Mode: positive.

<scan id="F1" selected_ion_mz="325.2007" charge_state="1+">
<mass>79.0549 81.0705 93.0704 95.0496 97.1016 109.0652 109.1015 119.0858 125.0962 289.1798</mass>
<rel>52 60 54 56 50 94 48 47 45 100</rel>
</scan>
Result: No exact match. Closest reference: FA 18:2;O3 ([M+H-H2O]+ 311.2217), shifted by +13.9793 (+O -H2). Ion formula C18H29O5+. The link is tentative. Observed at 357 s.
Peaks: m/z 289.1798 C18H25O3+ (2 H2O lost) | m/z 125.0962 C8H13O+ | m/z 119.0858 C9H11+ | m/z 109.1015 C8H13+ | m/z 109.0652 C7H9O+ | m/z 97.1016 C7H13+ | m/z 95.0496 C6H7O+ | m/z 93.0704 C7H9+ | m/z 81.0705 C6H9+ | m/z 79.0549 C6H7+

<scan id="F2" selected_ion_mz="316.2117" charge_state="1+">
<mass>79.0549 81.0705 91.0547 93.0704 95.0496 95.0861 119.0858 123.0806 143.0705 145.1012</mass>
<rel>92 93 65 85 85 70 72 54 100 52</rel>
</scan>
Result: C16H30NO5+; most likely C16H26O5 as [M+NH4]+. No structure assigned. Observed at 358 s.
Peaks: m/z 145.1012 C11H13+ | m/z 143.0705 C7H11O3+ | m/z 123.0806 C8H11O+ | m/z 119.0858 C9H11+ | m/z 95.0861 C7H11+ | m/z 95.0496 C6H7O+ | m/z 93.0704 C7H9+ | m/z 91.0547 C7H7+ | m/z 81.0705 C6H9+ | m/z 79.0549 C6H7+

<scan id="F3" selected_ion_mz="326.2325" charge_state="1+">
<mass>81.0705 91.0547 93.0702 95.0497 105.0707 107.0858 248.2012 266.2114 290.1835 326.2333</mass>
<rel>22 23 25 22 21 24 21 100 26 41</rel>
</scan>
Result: Composition C18H32NO4+; not identified further. Observed at 364 s.
Peaks: m/z 326.2333 C18H32NO4+ precursor | m/z 266.2114 C16H28NO2+ (C2H4O2 lost) | m/z 248.2012 C16H26NO+ (C2H6O3 lost) | m/z 107.0858 C8H11+ | m/z 105.0707 C8H9+ | m/z 95.0497 C6H7O+ | m/z 93.0702 C7H9+ | m/z 91.0547 C7H7+ | m/z 81.0705 C6H9+

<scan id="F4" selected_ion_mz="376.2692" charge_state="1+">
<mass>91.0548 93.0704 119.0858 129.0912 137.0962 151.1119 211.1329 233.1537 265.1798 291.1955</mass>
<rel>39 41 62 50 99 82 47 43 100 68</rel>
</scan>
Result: C19H38NO6+; most likely C19H34O6 as [M+NH4]+. No structure assigned. Observed at 369 s.
Peaks: m/z 291.1955 C18H27O3+ (CH11NO3 lost) | m/z 265.1798 C16H25O3+ | m/z 151.1119 C10H15O+ | m/z 137.0962 C9H13O+ | m/z 129.0912 C7H13O2+ | m/z 119.0858 C9H11+ | m/z 93.0704 C7H9+ | m/z 91.0548 C7H7+

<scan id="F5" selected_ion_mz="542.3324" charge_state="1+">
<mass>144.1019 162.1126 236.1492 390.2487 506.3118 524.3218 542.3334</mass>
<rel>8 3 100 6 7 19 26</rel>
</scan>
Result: Tentative composition C28H48NO9+. Observed at 371 s.
Peaks: m/z 542.3334 C28H48NO9+ precursor | m/z 524.3218 C28H46NO8+ (H2O lost) | m/z 506.3118 C28H44NO7+ (2 H2O lost) | m/z 390.2487 C19H36NO7+ | m/z 236.1492 C10H22NO5+ | m/z 144.1019 C7H14NO2+

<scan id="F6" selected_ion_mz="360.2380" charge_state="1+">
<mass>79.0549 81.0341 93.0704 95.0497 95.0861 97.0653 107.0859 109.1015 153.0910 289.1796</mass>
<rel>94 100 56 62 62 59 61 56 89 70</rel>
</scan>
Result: C18H34NO6+; most likely C18H30O6 as [M+NH4]+. No structure assigned. Observed at 375 s.
Peaks: m/z 289.1796 C18H25O3+ (H9NO3 lost) | m/z 153.0910 C9H13O2+ | m/z 109.1015 C8H13+ | m/z 107.0859 C8H11+ | m/z 97.0653 C6H9O+ | m/z 95.0861 C7H11+ | m/z 95.0497 C6H7O+ | m/z 93.0704 C7H9+ | m/z 81.0341 C5H5O+ | m/z 79.0549 C6H7+

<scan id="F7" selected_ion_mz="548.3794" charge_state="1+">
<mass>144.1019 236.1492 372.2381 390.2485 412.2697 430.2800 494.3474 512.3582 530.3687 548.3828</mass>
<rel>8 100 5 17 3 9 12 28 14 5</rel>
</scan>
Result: C28H54NO9+; most likely C28H53NO9 as [M+H]+. No structure assigned. Observed at 376 s.
Peaks: m/z 548.3828 C28H54NO9+ precursor | m/z 530.3687 C28H52NO8+ (H2O lost) | m/z 512.3582 C28H50NO7+ (2 H2O lost) | m/z 494.3474 C28H48NO6+ (3 H2O lost) | m/z 430.2800 C22H40NO7+ | m/z 390.2485 C19H36NO7+ | m/z 372.2381 C19H34NO6+ | m/z 236.1492 C10H22NO5+ | m/z 144.1019 C7H14NO2+

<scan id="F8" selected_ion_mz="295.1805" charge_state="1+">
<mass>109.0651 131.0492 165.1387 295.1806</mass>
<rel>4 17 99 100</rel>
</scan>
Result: C19H23N2O+; most likely C19H22N2O as [M+H]+. No structure assigned. Observed at 379 s.
Peaks: m/z 295.1806 C19H23N2O+ precursor | m/z 165.1387 C10H17N2+ | m/z 131.0492 C9H7O+ | m/z 109.0651 C7H9O+

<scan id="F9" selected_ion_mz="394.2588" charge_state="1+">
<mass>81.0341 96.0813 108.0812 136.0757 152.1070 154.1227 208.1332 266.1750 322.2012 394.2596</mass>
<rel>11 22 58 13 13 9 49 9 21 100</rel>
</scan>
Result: Composition C22H36NO5+; not identified further. Observed at 382 s.
Peaks: m/z 394.2596 C22H36NO5+ precursor | m/z 322.2012 C18H28NO4+ (C4H8O lost) | m/z 266.1750 C15H24NO3+ | m/z 208.1332 C12H18NO2+ | m/z 154.1227 C9H16NO+ | m/z 152.1070 C9H14NO+ | m/z 136.0757 C8H10NO+ | m/z 108.0812 C7H10N+ | m/z 96.0813 C6H10N+ | m/z 81.0341 C5H5O+

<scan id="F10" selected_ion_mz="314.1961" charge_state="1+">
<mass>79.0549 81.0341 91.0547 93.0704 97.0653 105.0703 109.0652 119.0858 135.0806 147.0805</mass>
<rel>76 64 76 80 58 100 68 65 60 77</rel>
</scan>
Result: C16H28NO5+; most likely C16H24O5 as [M+NH4]+. No structure assigned. Observed at 383 s.
Peaks: m/z 147.0805 C10H11O+ | m/z 135.0806 C9H11O+ | m/z 119.0858 C9H11+ | m/z 109.0652 C7H9O+ | m/z 105.0703 C8H9+ | m/z 97.0653 C6H9O+ | m/z 93.0704 C7H9+ | m/z 91.0547 C7H7+ | m/z 81.0341 C5H5O+ | m/z 79.0549 C6H7+

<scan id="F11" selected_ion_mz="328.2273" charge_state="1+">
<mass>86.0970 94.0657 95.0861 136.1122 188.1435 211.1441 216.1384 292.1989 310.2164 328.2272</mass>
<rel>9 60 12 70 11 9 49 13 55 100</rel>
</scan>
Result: C21H30NO2+; most likely C21H29NO2 as [M+H]+. No structure assigned. Likely class: Phenol ethers. Observed at 384 s.
Peaks: m/z 328.2272 C21H30NO2+ precursor | m/z 310.2164 C21H28NO+ (H2O lost) | m/z 216.1384 C14H18NO+ | m/z 188.1435 C13H18N+ | m/z 136.1122 C9H14N+ | m/z 95.0861 C7H11+ | m/z 94.0657 C6H8N+ | m/z 86.0970 C5H12N+

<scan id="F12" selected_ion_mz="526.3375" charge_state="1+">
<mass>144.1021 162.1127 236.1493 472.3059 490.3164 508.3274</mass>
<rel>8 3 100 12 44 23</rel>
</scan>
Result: Composition C28H48NO8+; not identified further. Observed at 385 s.
Peaks: m/z 508.3274 C28H46NO7+ (H2O lost) | m/z 490.3164 C28H44NO6+ (2 H2O lost) | m/z 472.3059 C28H42NO5+ (3 H2O lost) | m/z 236.1493 C10H22NO5+ | m/z 144.1021 C7H14NO2+

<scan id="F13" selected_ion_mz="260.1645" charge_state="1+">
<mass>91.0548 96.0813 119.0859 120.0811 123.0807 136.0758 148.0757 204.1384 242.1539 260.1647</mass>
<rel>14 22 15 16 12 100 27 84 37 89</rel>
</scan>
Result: Composition C16H22NO2+; not identified further. Observed at 389 s.
Peaks: m/z 260.1647 C16H22NO2+ precursor | m/z 242.1539 C16H20NO+ (H2O lost) | m/z 204.1384 C13H18NO+ (C3H4O lost) | m/z 148.0757 C9H10NO+ | m/z 136.0758 C8H10NO+ | m/z 123.0807 C8H11O+ | m/z 120.0811 C8H10N+ | m/z 119.0859 C9H11+ | m/z 96.0813 C6H10N+ | m/z 91.0548 C7H7+

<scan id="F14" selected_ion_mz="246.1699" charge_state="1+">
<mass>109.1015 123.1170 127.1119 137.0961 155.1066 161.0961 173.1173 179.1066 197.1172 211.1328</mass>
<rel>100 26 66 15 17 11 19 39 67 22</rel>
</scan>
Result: Composition C12H24NO4+; not identified further. Observed at 391 s.
Peaks: m/z 211.1328 C12H19O3+ (H2O + NH3 lost) | m/z 197.1172 C11H17O3+ (CH7NO lost) | m/z 179.1066 C11H15O2+ (CH9NO2 lost) | m/z 173.1173 C9H17O3+ (C3H7NO lost) | m/z 161.0961 C11H13O+ (CH11NO3 lost) | m/z 155.1066 C9H15O2+ (C3H9NO2 lost) | m/z 137.0961 C9H13O+ | m/z 127.1119 C8H15O+ | m/z 123.1170 C9H15+ | m/z 109.1015 C8H13+

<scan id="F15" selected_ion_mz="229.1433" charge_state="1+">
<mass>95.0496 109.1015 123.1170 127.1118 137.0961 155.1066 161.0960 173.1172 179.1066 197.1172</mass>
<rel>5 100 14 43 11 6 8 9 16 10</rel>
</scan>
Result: C12H21O4+; most likely C12H20O4 as [M+H]+. No structure assigned. Observed at 395 s.
Peaks: m/z 197.1172 C11H17O3+ (CH4O lost) | m/z 179.1066 C11H15O2+ (CH6O2 lost) | m/z 173.1172 C9H17O3+ (C3H4O lost) | m/z 161.0960 C11H13O+ (CH8O3 lost) | m/z 155.1066 C9H15O2+ (C3H6O2 lost) | m/z 137.0961 C9H13O+ (C3H8O3 lost) | m/z 127.1118 C8H15O+ | m/z 123.1170 C9H15+ | m/z 109.1015 C8H13+ | m/z 95.0496 C6H7O+

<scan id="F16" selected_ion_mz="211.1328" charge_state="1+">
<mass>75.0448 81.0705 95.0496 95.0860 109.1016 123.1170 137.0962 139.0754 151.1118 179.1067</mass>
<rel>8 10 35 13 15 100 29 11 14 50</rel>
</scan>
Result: Composition C12H19O3+; not identified further. Observed at 396 s.
Peaks: m/z 179.1067 C11H15O2+ (CH4O lost) | m/z 151.1118 C10H15O+ (C2H4O2 lost) | m/z 139.0754 C8H11O2+ (C4H8O lost) | m/z 137.0962 C9H13O+ (C3H6O2 lost) | m/z 123.1170 C9H15+ (C3H4O3 lost) | m/z 109.1016 C8H13+ | m/z 95.0860 C7H11+ | m/z 95.0496 C6H7O+ | m/z 81.0705 C6H9+ | m/z 75.0448 C3H7O2+

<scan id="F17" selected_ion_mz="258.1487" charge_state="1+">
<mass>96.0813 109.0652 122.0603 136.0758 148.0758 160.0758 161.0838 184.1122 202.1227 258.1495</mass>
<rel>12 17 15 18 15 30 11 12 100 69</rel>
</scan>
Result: Composition C16H20NO2+; not identified further. Observed at 398 s.
Peaks: m/z 258.1495 C16H20NO2+ precursor | m/z 202.1227 C13H16NO+ (C3H4O lost) | m/z 184.1122 C13H14N+ (C3H6O2 lost) | m/z 161.0838 C10H11NO+• | m/z 160.0758 C10H10NO+ (C6H10O lost) | m/z 148.0758 C9H10NO+ | m/z 136.0758 C8H10NO+ | m/z 122.0603 C7H8NO+ | m/z 109.0652 C7H9O+ | m/z 96.0813 C6H10N+

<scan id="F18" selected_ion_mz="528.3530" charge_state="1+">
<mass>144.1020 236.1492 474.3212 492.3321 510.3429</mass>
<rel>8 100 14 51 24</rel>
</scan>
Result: C28H50NO8+; most likely C28H49NO8 as [M+H]+. No structure assigned. Observed at 403 s.
Peaks: m/z 510.3429 C28H48NO7+ (H2O lost) | m/z 492.3321 C28H46NO6+ (2 H2O lost) | m/z 474.3212 C28H44NO5+ (3 H2O lost) | m/z 236.1492 C10H22NO5+ | m/z 144.1020 C7H14NO2+

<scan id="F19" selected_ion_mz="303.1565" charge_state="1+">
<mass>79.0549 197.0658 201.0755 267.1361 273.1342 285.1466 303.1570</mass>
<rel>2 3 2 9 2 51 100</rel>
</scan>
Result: C16H24NaO4+; most likely C16H24O4 as [M+Na]+. No structure assigned. Observed at 404 s.
Peaks: m/z 303.1570 C16H24NaO4+ precursor | m/z 285.1466 C16H22NaO3+ (H2O lost)

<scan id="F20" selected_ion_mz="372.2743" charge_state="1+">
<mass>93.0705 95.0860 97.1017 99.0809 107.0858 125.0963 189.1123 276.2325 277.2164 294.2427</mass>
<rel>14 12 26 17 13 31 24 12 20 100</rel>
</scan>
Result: C20H38NO5+; most likely C20H37NO5 as [M+H]+. No structure assigned. Observed at 408 s.
Peaks: m/z 294.2427 C18H32NO2+ (C2H6O3 lost) | m/z 277.2164 C18H29O2+ (C2H9NO3 lost) | m/z 276.2325 C18H30NO+ (C2H8O4 lost) | m/z 189.1123 C9H17O4+ | m/z 125.0963 C8H13O+ | m/z 107.0858 C8H11+ | m/z 99.0809 C6H11O+ | m/z 97.1017 C7H13+ | m/z 95.0860 C7H11+ | m/z 93.0705 C7H9+

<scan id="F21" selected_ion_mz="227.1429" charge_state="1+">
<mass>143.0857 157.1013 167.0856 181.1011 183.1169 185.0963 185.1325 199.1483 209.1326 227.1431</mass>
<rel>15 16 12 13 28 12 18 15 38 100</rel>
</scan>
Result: Composition C16H19O+; not identified further. Observed at 409 s.
Peaks: m/z 227.1431 C16H19O+ precursor | m/z 209.1326 C16H17+ (H2O lost) | m/z 199.1483 C15H19+ (CO lost) | m/z 185.1325 C14H17+ (C2H2O lost) | m/z 185.0963 C13H13O+ (C3H6 lost) | m/z 183.1169 C14H15+ (C2H4O lost) | m/z 181.1011 C14H13+ (C2H6O lost) | m/z 167.0856 C13H11+ (C3H8O lost) | m/z 157.1013 C12H13+ (C4H6O lost) | m/z 143.0857 C11H11+ (C5H8O lost)

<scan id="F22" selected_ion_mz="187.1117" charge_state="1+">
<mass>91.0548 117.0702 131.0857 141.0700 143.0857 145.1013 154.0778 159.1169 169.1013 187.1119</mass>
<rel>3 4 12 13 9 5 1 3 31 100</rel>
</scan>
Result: Composition C13H15O+; not identified further. Observed at 412 s.
Peaks: m/z 187.1119 C13H15O+ precursor | m/z 169.1013 C13H13+ (H2O lost) | m/z 159.1169 C12H15+ (CO lost) | m/z 145.1013 C11H13+ (C2H2O lost) | m/z 143.0857 C11H11+ (C2H4O lost) | m/z 141.0700 C11H9+ (C2H6O lost) | m/z 131.0857 C10H11+ (C3H4O lost) | m/z 117.0702 C9H9+ (C4H6O lost) | m/z 91.0548 C7H7+ (C6H8O lost)

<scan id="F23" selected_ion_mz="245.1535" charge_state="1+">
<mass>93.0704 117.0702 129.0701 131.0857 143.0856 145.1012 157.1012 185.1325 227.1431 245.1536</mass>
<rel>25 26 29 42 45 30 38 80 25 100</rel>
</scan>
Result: Composition C16H21O2+; not identified further. Observed at 413 s.
Peaks: m/z 245.1536 C16H21O2+ precursor | m/z 227.1431 C16H19O+ (H2O lost) | m/z 185.1325 C14H17+ (C2H4O2 lost) | m/z 157.1012 C12H13+ (C4H8O2 lost) | m/z 145.1012 C11H13+ | m/z 143.0856 C11H11+ | m/z 131.0857 C10H11+ | m/z 129.0701 C10H9+ | m/z 117.0702 C9H9+ | m/z 93.0704 C7H9+

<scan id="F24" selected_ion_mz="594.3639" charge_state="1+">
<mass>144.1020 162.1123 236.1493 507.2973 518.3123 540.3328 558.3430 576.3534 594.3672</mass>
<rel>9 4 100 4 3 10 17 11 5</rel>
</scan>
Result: Tentative composition C32H52NO9+. Observed at 414 s.
Peaks: m/z 594.3672 C32H52NO9+ precursor | m/z 576.3534 C32H50NO8+ (H2O lost) | m/z 558.3430 C32H48NO7+ (2 H2O lost) | m/z 540.3328 C32H46NO6+ (3 H2O lost) | m/z 507.2973 C28H43O8+ (C4H9NO lost) | m/z 236.1493 C10H22NO5+ | m/z 144.1020 C7H14NO2+

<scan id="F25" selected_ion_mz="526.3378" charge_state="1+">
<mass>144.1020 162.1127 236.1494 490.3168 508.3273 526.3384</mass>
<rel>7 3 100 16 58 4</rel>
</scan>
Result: C28H48NO8+; most likely C28H47NO8 as [M+H]+. No structure assigned. Observed at 415 s.
Peaks: m/z 526.3384 C28H48NO8+ precursor | m/z 508.3273 C28H46NO7+ (H2O lost) | m/z 490.3168 C28H44NO6+ (2 H2O lost) | m/z 236.1494 C10H22NO5+ | m/z 144.1020 C7H14NO2+

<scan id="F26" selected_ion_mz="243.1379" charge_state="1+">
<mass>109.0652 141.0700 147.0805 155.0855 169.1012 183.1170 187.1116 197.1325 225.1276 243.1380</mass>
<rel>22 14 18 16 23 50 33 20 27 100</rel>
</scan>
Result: Composition C16H19O2+; not identified further. Observed at 420 s.
Peaks: m/z 243.1380 C16H19O2+ precursor | m/z 225.1276 C16H17O+ (H2O lost) | m/z 197.1325 C15H17+ (CH2O2 lost) | m/z 187.1116 C13H15O+ (C3H4O lost) | m/z 183.1170 C14H15+ (C2H4O2 lost) | m/z 169.1012 C13H13+ (C3H6O2 lost) | m/z 155.0855 C12H11+ (C4H8O2 lost) | m/z 147.0805 C10H11O+ (C6H8O lost) | m/z 141.0700 C11H9+ | m/z 109.0652 C7H9O+

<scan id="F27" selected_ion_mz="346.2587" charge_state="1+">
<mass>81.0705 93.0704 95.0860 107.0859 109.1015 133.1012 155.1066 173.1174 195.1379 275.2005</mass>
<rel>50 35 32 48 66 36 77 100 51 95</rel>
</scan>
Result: C18H36NO5+; most likely C18H32O5 as [M+NH4]+. No structure assigned. Observed at 421 s.
Peaks: m/z 275.2005 C18H27O2+ (H9NO3 lost) | m/z 173.1174 C9H17O3+ | m/z 155.1066 C9H15O2+ | m/z 133.1012 C10H13+ | m/z 109.1015 C8H13+ | m/z 107.0859 C8H11+ | m/z 95.0860 C7H11+ | m/z 93.0704 C7H9+ | m/z 81.0705 C6H9+

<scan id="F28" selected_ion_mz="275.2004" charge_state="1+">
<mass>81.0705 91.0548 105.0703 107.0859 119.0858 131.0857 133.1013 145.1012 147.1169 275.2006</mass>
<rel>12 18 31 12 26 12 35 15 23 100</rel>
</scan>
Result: Composition C18H27O2+; not identified further. Likely class: Fatty Acyls. Observed at 421 s.
Peaks: m/z 275.2006 C18H27O2+ precursor | m/z 147.1169 C11H15+ | m/z 145.1012 C11H13+ | m/z 133.1013 C10H13+ | m/z 131.0857 C10H11+ | m/z 119.0858 C9H11+ | m/z 107.0859 C8H11+ | m/z 105.0703 C8H9+ | m/z 91.0548 C7H7+ | m/z 81.0705 C6H9+

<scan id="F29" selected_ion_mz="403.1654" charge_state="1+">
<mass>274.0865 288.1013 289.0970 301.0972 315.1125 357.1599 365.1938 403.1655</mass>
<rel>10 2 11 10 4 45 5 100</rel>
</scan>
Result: Tentative composition C24H23N2O4+. Observed at 423 s.
Peaks: m/z 403.1655 C24H23N2O4+ precursor | m/z 357.1599 C23H21N2O2+ (CH2O2 lost) | m/z 315.1125 C20H15N2O2+ (C4H8O2 lost) | m/z 301.0972 C19H13N2O2+ | m/z 289.0970 C18H13N2O2+ | m/z 274.0865 C18H12NO2+

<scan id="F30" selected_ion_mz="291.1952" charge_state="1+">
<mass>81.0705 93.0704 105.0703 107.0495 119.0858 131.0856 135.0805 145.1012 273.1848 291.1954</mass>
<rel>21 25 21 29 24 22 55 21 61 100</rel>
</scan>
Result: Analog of 8-[3-oxo-2-[(E)-pent-2-enyl]cyclopenten-1-yl]octanoic acid (CCC=CCC1=C(CCCCCCCC(=O)O)CCC1=O); mass difference -2.0157, -H2. Formula C18H26O3, [M+H]+. Reads as two fewer hydrogens (one more ring or double bond). The scaffold is a hypothesis. Observed at 428 s.
Peaks: m/z 291.1954 C18H27O3+ precursor | m/z 273.1848 C18H25O2+ (H2O lost) | m/z 145.1012 C11H13+ | m/z 135.0805 C9H11O+ | m/z 131.0856 C10H11+ | m/z 119.0858 C9H11+ | m/z 107.0495 C7H7O+ | m/z 105.0703 C8H9+ | m/z 93.0704 C7H9+ | m/z 81.0705 C6H9+

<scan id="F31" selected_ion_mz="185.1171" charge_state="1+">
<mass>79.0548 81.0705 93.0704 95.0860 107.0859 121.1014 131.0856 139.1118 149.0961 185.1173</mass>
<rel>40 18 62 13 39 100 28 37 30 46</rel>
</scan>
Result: Composition C10H17O3+; not identified further. Observed at 430 s.
Peaks: m/z 185.1173 C10H17O3+ precursor | m/z 149.0961 C10H13O+ (2 H2O lost) | m/z 139.1118 C9H15O+ (CH2O2 lost) | m/z 131.0856 C10H11+ (3 H2O lost) | m/z 121.1014 C9H13+ (CH2O2 + H2O lost) | m/z 107.0859 C8H11+ (C2H6O3 lost) | m/z 95.0860 C7H11+ (C3H6O3 lost) | m/z 93.0704 C7H9+ (C3H8O3 lost) | m/z 81.0705 C6H9+ | m/z 79.0548 C6H7+

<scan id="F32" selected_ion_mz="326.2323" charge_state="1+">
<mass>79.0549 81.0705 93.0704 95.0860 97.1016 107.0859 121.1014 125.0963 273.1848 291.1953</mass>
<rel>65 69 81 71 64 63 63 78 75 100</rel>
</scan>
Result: Composition C18H32NO4+; not identified further. Observed at 431 s.
Peaks: m/z 291.1953 C18H27O3+ (H2O + NH3 lost) | m/z 273.1848 C18H25O2+ (2 H2O + NH3 lost) | m/z 125.0963 C8H13O+ | m/z 121.1014 C9H13+ | m/z 107.0859 C8H11+ | m/z 97.1016 C7H13+ | m/z 95.0860 C7H11+ | m/z 93.0704 C7H9+ | m/z 81.0705 C6H9+ | m/z 79.0549 C6H7+

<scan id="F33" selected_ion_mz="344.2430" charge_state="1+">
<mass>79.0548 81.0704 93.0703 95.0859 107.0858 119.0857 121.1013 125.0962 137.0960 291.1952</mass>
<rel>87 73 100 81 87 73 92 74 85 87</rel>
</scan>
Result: Composition C18H34NO5+; not identified further. Observed at 432 s.
Peaks: m/z 291.1952 C18H27O3+ (2 H2O + NH3 lost) | m/z 137.0960 C9H13O+ | m/z 125.0962 C8H13O+ | m/z 121.1013 C9H13+ | m/z 119.0857 C9H11+ | m/z 107.0858 C8H11+ | m/z 95.0859 C7H11+ | m/z 93.0703 C7H9+ | m/z 81.0704 C6H9+ | m/z 79.0548 C6H7+

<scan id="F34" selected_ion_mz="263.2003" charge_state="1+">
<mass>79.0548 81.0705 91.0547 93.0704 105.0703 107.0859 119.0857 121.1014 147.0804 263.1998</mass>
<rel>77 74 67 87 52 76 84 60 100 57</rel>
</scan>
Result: Composition C17H27O2+; not identified further. Observed at 432 s.
Peaks: m/z 263.1998 C17H27O2+ precursor | m/z 147.0804 C10H11O+ | m/z 121.1014 C9H13+ | m/z 119.0857 C9H11+ | m/z 107.0859 C8H11+ | m/z 105.0703 C8H9+ | m/z 93.0704 C7H9+ | m/z 91.0547 C7H7+ | m/z 81.0705 C6H9+ | m/z 79.0548 C6H7+

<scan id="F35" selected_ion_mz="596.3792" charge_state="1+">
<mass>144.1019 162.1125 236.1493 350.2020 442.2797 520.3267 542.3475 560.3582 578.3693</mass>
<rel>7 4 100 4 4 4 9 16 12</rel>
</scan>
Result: Level 4: C32H54NO9+. Observed at 435 s.
Peaks: m/z 578.3693 C32H52NO8+ (H2O lost) | m/z 560.3582 C32H50NO7+ (2 H2O lost) | m/z 542.3475 C32H48NO6+ (3 H2O lost) | m/z 442.2797 C23H40NO7+ | m/z 236.1493 C10H22NO5+ | m/z 144.1019 C7H14NO2+

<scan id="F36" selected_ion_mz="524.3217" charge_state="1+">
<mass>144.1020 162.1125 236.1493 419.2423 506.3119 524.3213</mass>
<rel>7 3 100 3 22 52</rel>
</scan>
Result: The ion is best explained as C28H46NO8+. Observed at 436 s.
Peaks: m/z 524.3213 C28H46NO8+ precursor | m/z 506.3119 C28H44NO7+ (H2O lost) | m/z 236.1493 C10H22NO5+ | m/z 144.1020 C7H14NO2+

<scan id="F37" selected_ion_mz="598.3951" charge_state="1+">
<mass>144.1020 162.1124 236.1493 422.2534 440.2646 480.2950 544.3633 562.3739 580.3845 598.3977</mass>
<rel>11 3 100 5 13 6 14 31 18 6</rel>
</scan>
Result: Tentative composition C32H56NO9+. Observed at 442 s.
Peaks: m/z 598.3977 C32H56NO9+ precursor | m/z 580.3845 C32H54NO8+ (H2O lost) | m/z 562.3739 C32H52NO7+ (2 H2O lost) | m/z 544.3633 C32H50NO6+ (3 H2O lost) | m/z 480.2950 C26H42NO7+ | m/z 440.2646 C23H38NO7+ | m/z 422.2534 C23H36NO6+ | m/z 236.1493 C10H22NO5+ | m/z 144.1020 C7H14NO2+

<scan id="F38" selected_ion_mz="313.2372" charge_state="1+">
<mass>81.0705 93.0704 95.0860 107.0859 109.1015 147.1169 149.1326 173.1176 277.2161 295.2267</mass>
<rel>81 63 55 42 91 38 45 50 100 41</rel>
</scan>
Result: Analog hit: FA 18:2;O3 | [M+H-H2O]+ | delta +2.0157 | +H2. Ion formula C18H33O4+. Reads as two more hydrogens (a reduced form). The formula is firmer than the structure. Observed at 446 s.
Peaks: m/z 295.2267 C18H31O3+ (H2O lost) | m/z 277.2161 C18H29O2+ (2 H2O lost) | m/z 149.1326 C11H17+ | m/z 147.1169 C11H15+ | m/z 109.1015 C8H13+ | m/z 107.0859 C8H11+ | m/z 95.0860 C7H11+ | m/z 93.0704 C7H9+ | m/z 81.0705 C6H9+

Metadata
Source given for the study: environmental samples
Instrument: Q Exactive
Preparation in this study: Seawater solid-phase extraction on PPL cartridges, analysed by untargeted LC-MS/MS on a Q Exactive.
Extract: PPL solid-phase extraction
Material: coastal sea water DOM
Data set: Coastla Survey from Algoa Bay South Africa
